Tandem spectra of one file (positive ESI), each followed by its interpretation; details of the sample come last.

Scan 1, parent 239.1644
{"peaks": [[69.0703,3103,"C5H9+ (C9H14O3 lost)"],[81.0701,4219,"C6H9+ (C8H14O3 lost)"],[93.0699,2742,"C7H9+ (C7H14O3 lost)"],[95.0856,4600,"C7H11+ (C7H12O3 lost)"],[97.0649,2668,"C6H9O+ (C8H14O2 lost)"],[109.1013,4226,"C8H13+ (C6H10O3 lost)"],[119.0856,3914,"C9H11+ (C5H12O3 lost)"],[121.0649,10000,"C8H9O+ (C6H14O2 lost)"],[123.0804,3093,"C8H11O+ (C6H12O2 lost)"],[125.0962,3013,"C8H13O+ (C6H10O2 lost)"],[133.1013,3533,"C10H13+ (C4H10O3 lost)"],[135.1168,2844,"C10H15+ (C4H8O3 lost)"],[137.0962,2979,"C9H13O+ (C5H10O2 lost)"],[175.1483,2812,"C13H19+ (CH2O2 + H2O lost)"],[179.1068,9873,"C11H15O2+ (C3H8O lost)"],[193.1588,2812,"C13H21O+ (CH2O2 lost)"],[203.1432,2656,"C14H19O+ (2 H2O lost)"],[221.1537,6177,"C14H21O2+ (H2O lost)"]]}
ID: The ion is C14H23O3+. RT = 3.0 min

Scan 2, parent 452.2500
{"peaks": [[71.0859,1331,"C5H11+"],[85.1013,1542,"C6H13+"],[95.0856,1337,"C7H11+"],[99.0805,2216,"C6H11O+"],[107.0492,827,"C7H7O+"],[107.0856,864,"C8H11+"],[109.1013,964,"C8H13+"],[113.0961,3196,"C7H13O+"],[121.1012,1086,"C9H13+"],[135.0804,961,"C9H11O+"],[139.1118,3096,"C9H15O+"],[141.0182,1364,"C6H5O4+"],[163.1482,1032,"C12H19+"],[187.1482,1412,"C14H19+"],[205.1589,2815,"C14H21O+"],[223.1695,10000,"C14H23O2+"],[241.1799,2196,"C14H25O3+"],[275.1276,1847]]}
ID: Ion C20H38NO10+, likely [M+NH4]+ of C20H34O10; structure open. RT = 3.2 min

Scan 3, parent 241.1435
{"peaks": [[69.0702,574,"C5H9+ (C8H12O4 lost)"],[71.0859,721,"C5H11+ (C8H10O4 lost)"],[83.0857,510,"C6H11+ (C7H10O4 lost)"],[85.0285,2585,"C4H5O2+ (C9H16O2 lost)"],[93.0699,691,"C7H9+ (C6H12O4 lost)"],[95.0856,829,"C7H11+ (C6H10O4 lost)"],[99.0805,782,"C6H11O+ (C7H10O3 lost)"],[107.0855,573,"C8H11+ (C5H10O4 lost)"],[121.0648,578,"C8H9O+ (C5H12O3 lost)"],[135.0804,1311,"C9H11O+ (C4H10O3 lost)"],[135.1167,671,"C10H15+ (C3H6O4 lost)"],[139.1118,736,"C9H15O+ (C4H6O3 lost)"],[181.0859,10000,"C10H13O3+ (C3H8O lost)"],[195.1379,1306,"C12H19O2+ (CH2O2 lost)"],[205.1588,524],[223.0972,513],[223.1329,703,"C13H19O3+ (H2O lost)"],[223.1689,590]]}
ID: The ion is C13H21O4+. RT = 3.2 min

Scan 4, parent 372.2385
{"peaks": [[60.0813,2277,"C3H10N+"],[81.0701,768,"C6H9+"],[85.0286,6899,"C4H5O2+"],[91.0543,628,"C7H7+"],[97.0649,635,"C6H9O+"],[105.0700,524,"C8H9+"],[119.0856,746,"C9H11+"],[133.1012,834,"C10H13+"],[144.1020,696,"C7H14NO2+"],[147.1169,4456,"C11H15+"],[157.1013,1644,"C12H13+"],[165.1276,1368,"C11H17O+"],[175.1119,2905,"C12H15O+ (C7H19NO5 lost)"],[193.1224,3367,"C12H17O2+ (C7H17NO4 lost)"],[211.1329,649,"C12H19O3+ (C7H15NO3 lost)"],[229.1432,427,"C12H21O4+ (C7H13NO2 lost)"],[295.1536,751,"C16H23O5+ (C3H11NO lost)"],[372.2386,10000,"C19H34NO6+ precursor"]]}
ID: CAR 12:2;O2, C19H33NO6, [M+H]+; acylcarnitine by its class-specific fragments. RT = 3.1 min

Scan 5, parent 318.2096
{"peaks": [[67.0546,1447,"C5H7+"],[79.0545,965,"C6H7+"],[81.0701,3674,"C6H9+"],[93.0700,2118,"C7H9+"],[95.0856,3352,"C7H11+"],[107.0856,2264,"C8H11+"],[109.1013,2003,"C8H13+"],[121.1012,2605,"C9H13+ (C7H19NO3S lost)"],[123.1169,1561,"C9H15+ (C7H17NO3S lost)"],[145.1013,1040,"C11H13+ (C5H19NO3S lost)"],[161.1326,1783,"C12H17+ (C4H15NO3S lost)"],[163.1483,10000,"C12H19+ (C4H13NO3S lost)"],[187.1482,3335,"C14H19+ (C2H13NO3S lost)"],[205.1589,2522,"C14H21O+ (C2H11NO2S lost)"],[223.1697,1255,"C14H23O2+ (C2H9NOS lost)"],[283.1725,1656,"C16H27O2S+ (H2O + NH3 lost)"],[301.1827,3992,"C16H29O3S+ (NH3 lost)"],[318.2097,1606,"C16H32NO3S+ precursor"]]}
ID: Ion C16H32NO3S+, likely [M+NH4]+ of C16H28O3S; structure open. RT = 3.2 min

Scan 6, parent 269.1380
{"peaks": [[79.0544,1394,"C6H7+ (C8H14O5 lost)"],[91.0542,2162,"C7H7+ (C7H14O5 lost)"],[105.0699,1973,"C8H9+ (C6H12O5 lost)"],[107.0491,3301,"C7H7O+ (C7H14O4 lost)"],[111.0440,4575,"C6H7O2+ (C8H14O3 lost)"],[121.0648,1693,"C8H9O+ (C6H12O4 lost)"],[123.0804,1542,"C8H11O+ (C6H10O4 lost)"],[129.0546,10000,"C6H9O3+ (C8H12O2 lost)"],[131.0855,2634,"C10H11+ (C4H10O5 lost)"],[133.0647,2771,"C9H9O+ (C5H12O4 lost)"],[145.1011,3796,"C11H13+ (C3H8O5 lost)"],[169.1012,1689,"C13H13+ (CH8O5 lost)"],[173.0961,2932,"C12H13O+ (C2H8O4 lost)"],[187.1117,2469,"C13H15O+ (CH6O4 lost)"],[191.1066,4670,"C12H15O2+ (C2H6O3 lost)"],[215.1068,2421,"C14H15O2+ (3 H2O lost)"],[233.1172,3154,"C14H17O3+ (2 H2O lost)"],[251.1275,2137,"C14H19O4+ (H2O lost)"]]}
ID: Ion C14H21O5+, likely [M+H]+ of C14H20O5; structure open. RT = 3.2 min

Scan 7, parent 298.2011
{"peaks": [[60.0812,645,"C3H10N+"],[67.0546,345],[85.0285,10000,"C4H5O2+"],[107.0492,568,"C7H7O+ (C9H21NO3 lost)"],[109.1013,1122,"C8H13+ (C8H15NO4 lost)"],[133.0648,629,"C9H9O+ (C7H19NO3 lost)"],[137.0961,779,"C9H13O+ (C7H15NO3 lost)"],[144.1019,311],[157.0497,873,"C7H9O4+ (C9H19N lost)"],[239.1279,1631,"C13H19O4+ (C3H9N lost)"],[298.2008,3660,"C16H28NO4+ precursor"]]}
ID: CAR 9:2, C16H27NO4, [M+H]+; acylcarnitine by its class-specific fragments. RT = 3.1 min

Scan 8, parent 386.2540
{"peaks": [[60.0813,2247,"C3H10N+"],[81.0701,1030,"C6H9+"],[85.0286,9126,"C4H5O2+"],[95.0856,1219,"C7H11+"],[105.0700,451,"C8H9+"],[119.0856,553,"C9H11+"],[133.1012,541,"C10H13+"],[137.1325,609,"C10H17+"],[144.1020,668,"C7H14NO2+"],[147.1169,482,"C11H15+"],[161.1326,2834,"C12H17+"],[171.1169,519,"C13H15+"],[179.1431,1920,"C12H19O+"],[189.1274,637,"C13H17O+ (C7H19NO5 lost)"],[207.1381,663,"C13H19O2+ (C7H17NO4 lost)"],[281.1744,656,"C16H25O4+ (C4H11NO2 lost)"],[327.1800,468,"C17H27O6+ (C3H9N lost)"],[386.2540,10000,"C20H36NO6+ precursor"]]}
ID: acylcarnitine; CAR 13:2;O2; C20H35NO6; [M+H]+. RT = 3.3 min

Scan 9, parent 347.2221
{"peaks": [[81.0701,995,"C6H9+"],[93.0700,1183,"C7H9+"],[95.0856,1178,"C7H11+"],[107.0856,1224,"C8H11+"],[121.0649,1313,"C8H9O+"],[121.1013,987,"C9H13+"],[147.1169,1194,"C11H15+"],[149.1326,3091,"C11H17+ (C10H14O4 lost)"],[151.0755,1901,"C9H11O2+ (C12H20O2 lost)"],[177.0912,968,"C11H13O2+ (C10H18O2 lost)"],[225.1640,1862,"C17H21+ (C4H10O4 lost)"],[243.1743,1969,"C17H23O+ (C4H8O3 lost)"],[269.1901,1500,"C19H25O+ (C2H6O3 lost)"],[293.1899,1193,"C21H25O+ (3 H2O lost)"],[299.2001,1411,"C20H27O2+ (CH4O2 lost)"],[311.2000,2817,"C21H27O2+ (2 H2O lost)"],[329.2110,5400,"C21H29O3+ (H2O lost)"],[347.2222,10000,"C21H31O4+ precursor"]]}
ID: The ion is C21H31O4+. Likely class: Steroids and steroid derivatives. RT = 3.1 min

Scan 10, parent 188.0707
{"peaks": [[146.0601,10000,"C9H8NO+ (C2H2O lost)"],[147.0636,383],[174.0551,4841,"C10H8NO2+ (CH2 lost)"],[188.0706,4138,"C11H10NO2+ precursor"]]}
ID: The ion is C11H10NO2+. RT = 3.3 min

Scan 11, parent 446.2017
{"peaks": [[137.0598,10000,"C8H9O2+"],[161.0599,901,"C10H9O2+"],[180.0782,364],[195.1016,706,"C11H15O3+"],[203.0705,323],[205.1225,320],[217.1226,671,"C14H17O2+"],[235.1330,3579,"C14H19O3+"],[253.1434,3572,"C14H21O4+ (C6H11NO6 lost)"]]}
ID: Ion C20H32NO10+, likely [M+NH4]+ of C20H28O10; structure open. RT = 3.1 min

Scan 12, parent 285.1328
{"peaks": [[85.0286,7188,"C4H5O2+"],[107.0855,1559,"C8H11+ (C6H10O6 lost)"],[121.0648,1439,"C8H9O+ (C6H12O5 lost)"],[125.0598,1801,"C7H9O2+ (C7H12O4 lost)"],[125.0961,2008,"C8H13O+ (C6H8O5 lost)"],[153.0548,1572,"C8H9O3+ (C6H12O3 lost)"],[165.0548,5117,"C9H9O3+ (C5H12O3 lost)"],[167.0704,7686,"C9H11O3+ (C5H10O3 lost)"],[189.0910,1337,"C12H13O2+ (C2H8O4 lost)"],[203.1067,1899,"C13H15O2+ (CH6O4 lost)"],[205.1225,1763,"C13H17O2+ (CH4O4 lost)"],[207.1017,10000,"C12H15O3+ (C2H6O3 lost)"],[211.0602,2593,"C10H11O5+ (C4H10O lost)"],[221.1174,2043,"C13H17O3+ (CH2O2 + H2O lost)"],[223.1330,2983,"C13H19O3+ (CH2O3 lost)"],[227.1279,1899,"C12H19O4+ (C2H2O2 lost)"],[249.1122,3574,"C14H17O4+ (2 H2O lost)"],[267.1225,2769,"C14H19O5+ (H2O lost)"]]}
ID: Ion C14H21O6+, likely [M+H]+ of C14H20O6; structure open. RT = 3.1 min.
Candidates for C14H20O6 [M+H]+, with the chance of each: Cc1c(CCCC(C)O)oc(CCC(=O)O)c1C(=O)O (21%); other (79%)

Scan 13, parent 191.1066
{"peaks": [[67.0546,1279,"C5H7+ (C7H8O2 lost)"],[79.0545,1236,"C6H7+ (C6H8O2 lost)"],[91.0543,2590,"C7H7+ (C5H8O2 lost)"],[97.0649,1647,"C6H9O+ (C6H6O lost)"],[107.0492,10000,"C7H7O+ (C5H8O lost)"],[117.0699,1691,"C9H9+ (C3H6O2 lost)"],[119.0857,1046,"C9H11+ (C3H4O2 lost)"],[129.0700,1368,"C10H9+ (C2H6O2 lost)"],[130.0652,8530],[131.0491,1177,"C9H7O+ (C3H8O lost)"],[131.0696,1389],[131.0855,5449,"C10H11+ (C2H4O2 lost)"],[145.1012,6650,"C11H13+ (CH2O2 lost)"],[147.0805,2019,"C10H11O+ (C2H4O lost)"],[149.0235,1584],[172.0758,1436],[173.0961,3489,"C12H13O+ (H2O lost)"],[191.1066,6025,"C12H15O2+ precursor"]]}
ID: The ion is C12H15O2+. RT = 3.2 min

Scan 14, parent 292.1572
{"peaks": [[69.0702,5288,"C5H9+"],[81.0701,1166,"C6H9+"],[83.0857,1136,"C6H11+"],[93.0699,1394,"C7H9+ (C6H17NO4S lost)"],[95.0856,1414,"C7H11+ (C6H15NO4S lost)"],[97.0649,1729,"C6H9O+ (C7H17NO3S lost)"],[107.0856,1582,"C8H11+ (C5H15NO4S lost)"],[109.1012,892,"C8H13+ (C5H13NO4S lost)"],[111.1169,1230,"C8H15+ (C5H11NO4S lost)"],[122.0270,2759,"C3H8NO2S+ (C10H18O2 lost)"],[130.0499,1665,"C5H8NO3+ (C8H18OS lost)"],[135.1168,6675,"C10H15+ (C3H11NO4S lost)"],[143.0890,2417,"C8H15S+ (C5H11NO4 lost)"],[153.1275,10000,"C10H17O+ (C3H9NO3S lost)"],[164.0377,1210,"C5H10NO3S+ (C8H16O lost)"],[171.1381,2522,"C10H19O2+ (C3H7NO2S lost)"],[187.1152,966,"C10H19OS+ (C3H7NO3 lost)"],[275.1309,4360,"C13H23O4S+ (NH3 lost)"]]}
ID: Ion C13H26NO4S+, likely [M+H]+ of C13H25NO4S; structure open. Likely class: Carboxylic acids and derivatives. RT = 3.3 min.
Candidates for C13H25NO4S [M+H]+, with the chance of each: CCCCCCCC(CC(=O)O)SCC(N)C(=O)O (in silico) (17%); other (83%)

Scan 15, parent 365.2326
{"peaks": [[95.0856,1075,"C7H11+"],[107.0856,1056,"C8H11+"],[121.0648,1434,"C8H9O+"],[121.1012,983,"C9H13+"],[135.0805,1074,"C9H11O+"],[147.1169,1203,"C11H15+"],[149.1326,2382,"C11H17+"],[175.1118,1143,"C12H15O+ (C9H18O4 lost)"],[225.1639,2083],[243.1744,2352,"C17H23O+ (C4H10O4 lost)"],[269.1898,2317,"C19H25O+ (C2H8O4 lost)"],[283.2053,1213,"C20H27O+ (CH6O4 lost)"],[293.1898,1484,"C21H25O+ (H8O4 lost)"],[299.2001,2705,"C20H27O2+ (CH6O3 lost)"],[311.2000,4460,"C21H27O2+ (3 H2O lost)"],[317.2112,2096,"C20H29O3+ (CH4O2 lost)"],[329.2110,10000,"C21H29O3+ (2 H2O lost)"],[347.2221,8350,"C21H31O4+ (H2O lost)"]]}
ID: The ion is C21H33O5+. Likely class: Steroids and steroid derivatives. RT = 3.1 min

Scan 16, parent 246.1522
{"peaks": [[67.0546,901,"C5H7+ (C7H17NO2S lost)"],[69.0703,464,"C5H9+ (C7H15NO2S lost)"],[81.0701,878,"C6H9+ (C6H15NO2S lost)"],[91.0543,1020,"C7H7+ (C5H17NO2S lost)"],[93.0699,480,"C7H9+ (C5H15NO2S lost)"],[105.0699,772,"C8H9+ (C4H15NO2S lost)"],[107.0856,2384,"C8H11+ (C4H13NO2S lost)"],[109.1013,10000,"C8H13+ (C4H11NO2S lost)"],[123.1169,787,"C9H15+ (C3H9NO2S lost)"],[133.1012,4888,"C10H13+ (C2H11NO2S lost)"],[151.1119,2910,"C10H15O+ (C2H9NOS lost)"],[169.1225,801,"C10H17O2+ (C2H7NS lost)"],[170.0602,1653],[171.0636,425],[229.1257,1573,"C12H21O2S+ (NH3 lost)"]]}
ID: The ion is C12H24NO2S+. RT = 3.3 min

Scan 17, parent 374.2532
{"peaks": [[60.0813,2288,"C3H10N+"],[81.0701,540,"C6H9+"],[85.0285,10000,"C4H5O2+"],[93.0699,374],[144.1019,640,"C7H14NO2+"],[149.1326,2123,"C11H17+"],[159.1169,570,"C12H15+"],[167.1431,1548,"C11H19O+"],[177.0910,675,"C11H13O2+ (C8H23NO4 lost)"],[193.0860,698,"C11H13O3+ (C8H23NO3 lost)"],[203.1065,376],[213.1478,423,"C12H21O3+ (C7H15NO3 lost)"],[231.1591,4260,"C12H23O4+ (C7H13NO2 lost)"],[269.1744,640,"C15H25O4+ (C4H11NO2 lost)"],[297.1692,571,"C16H25O5+ (C3H11NO lost)"],[315.1798,731,"C16H27O6+ (C3H9N lost)"],[355.2634,395],[374.2538,9014,"C19H36NO6+ precursor"]]}
ID: CAR 12:1;O2, C19H35NO6, [M+H]+; acylcarnitine by its class-specific fragments. RT = 3.3 min

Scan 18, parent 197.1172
{"peaks": [[91.0543,385],[95.0492,4800,"C6H7O+ (C5H10O2 lost)"],[105.0699,1042,"C8H9+ (C3H8O3 lost)"],[109.0649,616,"C7H9O+ (C4H8O2 lost)"],[123.0441,1270,"C7H7O2+ (C4H10O lost)"],[133.0649,1077,"C9H9O+ (C2H8O2 lost)"],[137.0598,1936,"C8H9O2+ (C3H8O lost)"],[137.0962,822,"C9H13O+ (C2H4O2 lost)"],[140.0469,1267,"C7H8O3+•"],[155.0704,1111,"C8H11O3+ (C3H6 lost)"],[165.0912,10000,"C10H13O2+ (CH4O lost)"],[166.0945,402],[197.1172,1675,"C11H17O3+ precursor"]]}
ID: Ion C11H17O3+, likely [M+H]+ of C11H16O3; structure open. RT = 3.1 min.
Candidates for C11H16O3 [M+H]+, with the chance of each: 2,6-Dimethoxy-4-propylphenol, CCCc1cc(OC)c(O)c(OC)c1 (40%); other (60%)

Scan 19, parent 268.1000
{"peaks": [[56.0500,3093,"C3H6N+"],[61.0111,707,"C2H5S+"],[91.0543,6587,"C7H7+ (C6H11NO3S lost)"],[102.0550,516,"C4H8NO2+ (C9H10OS lost)"],[104.0529,10000,"C4H10NS+ (C9H8O3 lost)"],[109.0761,541],[133.0318,3652,"C5H9O2S+ (C8H9NO lost)"],[150.0585,7866,"C5H12NO2S+ (C8H6O lost)"],[165.0548,4062],[166.0580,818],[174.0914,2111,"C11H12NO+ (C2H6O2S lost)"],[193.0497,1941],[194.0529,439],[203.1068,542],[207.1018,1054],[211.0602,1658],[220.0971,4082,"C12H14NO3+ (CH4S lost)"],[222.0950,1101,"C12H16NOS+ (CH2O2 lost)"]]}
ID: C13H17NO3S, [M+H]+: CSCCC(NC(=O)Cc1ccccc1)C(=O)O or an isomer (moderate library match). RT = 3.2 min

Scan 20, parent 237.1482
{"peaks": [[69.0702,2742,"C5H9+ (C9H12O3 lost)"],[81.0701,2556,"C6H9+ (C8H12O3 lost)"],[93.0700,2881,"C7H9+ (C7H12O3 lost)"],[95.0856,4966,"C7H11+ (C7H10O3 lost)"],[105.0700,1965,"C8H9+ (C6H12O3 lost)"],[107.0856,2520,"C8H11+ (C6H10O3 lost)"],[131.0857,2671,"C10H11+ (C4H10O3 lost)"],[135.0805,3145,"C9H11O+ (C5H10O2 lost)"],[151.0755,2368,"C9H11O2+ (C5H10O lost)"],[159.1170,4070,"C12H15+ (C2H6O3 lost)"],[163.0755,2303,"C10H11O2+ (C4H10O lost)"],[173.1326,2664,"C13H17+ (CH2O2 + H2O lost)"],[177.1275,2854,"C12H17O+ (C2H4O2 lost)"],[181.0860,2344,"C10H13O3+ (C4H8 lost)"],[191.1431,2285,"C13H19O+ (CH2O2 lost)"],[201.1275,2988,"C14H17O+ (2 H2O lost)"],[219.1383,4983,"C14H19O2+ (H2O lost)"],[237.1487,10000,"C14H21O3+ precursor"]]}
ID: The ion is C14H21O3+. RT = 3.2 min

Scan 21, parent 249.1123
{"peaks": [[55.0548,2971,"C4H7+ (C10H10O4 lost)"],[81.0701,452,"C6H9+ (C8H8O4 lost)"],[91.0543,331],[107.0856,388],[119.0855,374],[133.1012,453,"C10H13+ (C4H4O4 lost)"],[135.0441,326],[149.0961,328],[153.0548,5723,"C8H9O3+ (C6H8O lost)"],[161.0963,685,"C11H13O+ (C3H4O3 lost)"],[165.0548,2534,"C9H9O3+ (C5H8O lost)"],[189.0911,3096,"C12H13O2+ (C2H4O2 lost)"],[203.1065,594,"C13H15O2+ (CH2O2 lost)"],[207.1018,10000,"C12H15O3+ (C2H2O lost)"],[208.1052,524],[221.1169,313],[249.1125,352,"C14H17O4+ precursor"]]}
ID: The ion is C14H17O4+. RT = 3.0 min

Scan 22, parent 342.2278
{"peaks": [[57.0341,1271,"C3H5O+"],[60.0813,2157,"C3H10N+"],[69.0703,1091,"C5H9+"],[79.0545,1196,"C6H7+"],[81.0701,2036,"C6H9+"],[85.0286,3357,"C4H5O2+"],[93.0700,2559,"C7H9+"],[95.0856,1569,"C7H11+"],[121.1013,4707,"C9H13+"],[125.0598,1995,"C7H9O2+"],[139.1118,2898,"C9H15O+"],[167.1069,7808,"C10H15O2+ (C8H17NO3 lost)"],[177.0912,1193,"C11H13O2+ (C7H19NO3 lost)"],[179.0705,904,"C10H11O3+ (C8H21NO2 lost)"],[191.1066,768],[203.1067,1344],[213.0758,1030,"C10H13O5+ (C8H19N lost)"],[342.2279,10000,"C18H32NO5+ precursor"]]}
ID: [M+H]+ of CAR 11:2;O, C18H31NO5 (rule-based lipid annotation). The places of the oxygens and of any double bond are not determined. RT = 3.2 min

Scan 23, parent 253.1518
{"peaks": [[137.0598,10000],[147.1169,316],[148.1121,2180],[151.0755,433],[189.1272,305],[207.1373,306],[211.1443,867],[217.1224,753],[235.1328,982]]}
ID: No confident match or formula. RT = 3.0 min

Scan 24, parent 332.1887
{"peaks": [[81.0701,3428,"C6H9+"],[85.0286,1451,"C4H5O2+"],[93.0699,1792,"C7H9+"],[95.0856,2849,"C7H11+"],[121.0648,2063,"C8H9O+"],[135.0804,1743,"C9H11O+ (C7H19NO3S lost)"],[149.1326,2856,"C11H17+ (C5H13NO4S lost)"],[159.1169,1880,"C12H15+ (C4H15NO4S lost)"],[173.1326,6475,"C13H17+ (C3H13NO4S lost)"],[183.1169,1526,"C14H15+ (C2H15NO4S lost)"],[191.1431,3667,"C13H19O+ (C3H11NO3S lost)"],[201.1274,4412,"C14H17O+ (C2H13NO3S lost)"],[209.1536,3010,"C13H21O2+ (C3H9NO2S lost)"],[219.1382,10000,"C14H19O2+ (C2H11NO2S lost)"],[237.1486,6777,"C14H21O3+ (C2H9NOS lost)"],[255.1591,8623,"C14H23O4+ (C2H7NS lost)"],[315.1618,3577,"C16H27O4S+ (NH3 lost)"],[332.1886,2195,"C16H30NO4S+ precursor"]]}
ID: The ion is C16H30NO4S+. RT = 3.3 min

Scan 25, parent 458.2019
{"peaks": [[127.0754,535,"C7H11O2+"],[149.0963,903,"C10H13O+"],[151.0755,10000,"C9H11O2+"],[167.0704,812,"C9H11O3+"],[229.1224,440,"C15H17O2+"],[247.1329,3975,"C15H19O3+"],[265.1434,2317,"C15H21O4+ (C6H11NO6 lost)"]]}
ID: Ion C21H32NO10+, likely [M+NH4]+ of C21H28O10; structure open. Likely class: Organooxygen compounds. RT = 3.1 min.
Candidates for C21H28O10 [M+NH4]+, with the chance of each: gamma-CEHC glucuronide, Cc1c(OC2OC(C(=O)O)C(O)C(O)C2O)cc2c(c1C)OC(C)(CCC(=O)O)CC2 (45%); other (55%)

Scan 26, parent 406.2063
{"peaks": [[81.0701,544,"C6H9+"],[83.0493,967,"C5H7O+"],[93.0700,909,"C7H9+"],[95.0856,600,"C7H11+"],[111.0441,2142,"C6H7O2+"],[121.0649,551,"C8H9O+"],[133.1012,565,"C10H13+"],[135.1169,2019,"C10H15+"],[149.1326,1146,"C11H17+"],[159.1170,873,"C12H15+"],[165.0912,753,"C10H13O2+"],[167.1432,1400,"C11H19O+"],[177.1275,1866,"C12H17O+"],[195.1380,10000,"C12H19O2+"],[213.0944,529],[213.1484,908,"C12H21O3+ (C6H11NO6 lost)"],[329.2111,546],[347.2220,525]]}
ID: Ion C18H32NO9+, likely [M+NH4]+ of C18H28O9; structure open. RT = 3.2 min

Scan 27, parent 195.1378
{"peaks": [[55.0548,1460,"C4H7+ (C8H12O2 lost)"],[79.0545,2096,"C6H7+ (C6H12O2 lost)"],[81.0701,2388,"C6H9+ (C6H10O2 lost)"],[83.0493,10000,"C5H7O+ (C7H12O lost)"],[93.0700,5356,"C7H9+ (C5H10O2 lost)"],[95.0856,1915,"C7H11+ (C5H8O2 lost)"],[97.0648,1426,"C6H9O+ (C6H10O lost)"],[107.0491,1549,"C7H7O+ (C5H12O lost)"],[107.0856,2791,"C8H11+ (C4H8O2 lost)"],[111.0442,4197,"C6H7O2+ (C6H12 lost)"],[121.0285,2128],[121.0649,1836,"C8H9O+ (C4H10O lost)"],[135.0805,1885,"C9H11O+ (C3H8O lost)"],[135.1169,6040,"C10H15+ (C2H4O2 lost)"],[149.1327,1760,"C11H17+ (CH2O2 lost)"],[159.1170,1477,"C12H15+ (2 H2O lost)"],[177.1274,2438,"C12H17O+ (H2O lost)"],[195.1376,2805,"C12H19O2+ precursor"]]}
ID: The ion is C12H19O2+. RT = 3.2 min

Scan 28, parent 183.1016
{"peaks": [[72.0811,2406],[95.0492,999,"C6H7O+ (C4H8O2 lost)"],[95.0856,667,"C7H11+ (C3H4O3 lost)"],[105.0336,739,"C7H5O+ (C3H10O2 lost)"],[105.0700,2156,"C8H9+ (C2H6O3 lost)"],[107.0492,877,"C7H7O+ (C3H8O2 lost)"],[109.0285,7119,"C6H5O2+ (C4H10O lost)"],[109.0649,1388,"C7H9O+ (C3H6O2 lost)"],[113.9638,1055],[123.0441,6763,"C7H7O2+ (C3H8O lost)"],[123.0804,1091,"C8H11O+ (C2H4O2 lost)"],[126.0312,2461,"C6H6O3+•"],[133.0648,1442,"C9H9O+ (CH6O2 lost)"],[137.0599,851,"C8H9O2+ (C2H6O lost)"],[141.0546,5566,"C7H9O3+ (C3H6 lost)"],[151.0755,10000,"C9H11O2+ (CH4O lost)"],[165.0912,1151,"C10H13O2+ (H2O lost)"],[183.1018,4141,"C10H15O3+ precursor"]]}
ID: The ion is C10H15O3+. RT = 3.1 min

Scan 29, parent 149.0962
{"peaks": [[56.0500,237],[69.0702,258,"C5H9+ (C5H4O lost)"],[79.0545,821,"C6H7+ (C4H6O lost)"],[81.0701,414,"C6H9+ (C4H4O lost)"],[91.0544,632,"C7H7+ (C3H6O lost)"],[93.0700,2612,"C7H9+ (C3H4O lost)"],[103.0542,336,"C8H7+ (C2H6O lost)"],[104.0529,422],[105.0700,968,"C8H9+ (C2H4O lost)"],[107.0856,1509,"C8H11+ (C2H2O lost)"],[121.0650,427,"C8H9O+ (C2H4 lost)"],[121.1013,2070,"C9H13+ (CO lost)"],[123.0806,172,"C8H11O+ (C2H2 lost)"],[131.0492,657],[131.0854,337,"C10H11+ (H2O lost)"],[132.0444,189],[133.0318,344],[149.0963,10000,"C10H13O+ precursor"]]}
ID: The ion is C10H13O+. May be an in-source fragment. RT = 3.1 min

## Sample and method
Organism: Homo sapiens
Instrument: Q Exactive
Study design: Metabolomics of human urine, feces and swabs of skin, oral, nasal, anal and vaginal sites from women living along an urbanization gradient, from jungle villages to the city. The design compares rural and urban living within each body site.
Clinical group: healthy
Extract: methanol
Method: C18 positive ESI, Q Exactive
Material: urine
Data set: Amerindians UrbanizationGradient
